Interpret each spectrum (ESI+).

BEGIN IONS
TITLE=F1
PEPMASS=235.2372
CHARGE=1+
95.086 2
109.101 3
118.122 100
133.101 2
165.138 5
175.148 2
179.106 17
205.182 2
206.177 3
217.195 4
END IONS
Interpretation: Composition C12H31N2O2+; not identified further. Estimated probability 0.97. RT 80.8 min.
Annotated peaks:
  118.122 = C6H16NO+

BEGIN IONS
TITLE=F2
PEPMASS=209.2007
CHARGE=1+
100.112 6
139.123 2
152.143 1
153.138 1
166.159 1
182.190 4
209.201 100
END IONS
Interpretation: C13H25N2+; most likely C13H24N2 as [M+H]+. No structure assigned. Estimated probability 0.82. RT 81.8 min.
Annotated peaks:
  100.112 = C6H14N+
  139.123 = C8H15N2+
  152.143 = C10H18N+
  153.138 = C9H17N2+
  166.159 = C11H20N+
  182.190 = C12H24N+
  209.201 = precursor

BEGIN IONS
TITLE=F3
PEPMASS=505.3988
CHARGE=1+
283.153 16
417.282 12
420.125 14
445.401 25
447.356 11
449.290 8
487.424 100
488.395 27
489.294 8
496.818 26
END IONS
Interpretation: Unknown. RT 83.4 min.

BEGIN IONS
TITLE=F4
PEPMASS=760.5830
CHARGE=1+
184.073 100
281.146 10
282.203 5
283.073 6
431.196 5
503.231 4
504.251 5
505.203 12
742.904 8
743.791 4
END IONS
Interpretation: PC 34:1, C42H82NO8P, [M+H]+; phosphatidylcholine by its class-specific fragments. Sum composition; the individual chains are not resolved. RT 85.0 min.
Annotated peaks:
  184.073 = C5H15NO4P+

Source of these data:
Source: Homo sapiens
MS platform: LTQ Orbitrap Velos
Sample: time: 48 h; method: lipidomics LC-MS/MS, HSST3 column, positive mode; material: primary lung fibroblasts; treatment: mock infection (control)
Data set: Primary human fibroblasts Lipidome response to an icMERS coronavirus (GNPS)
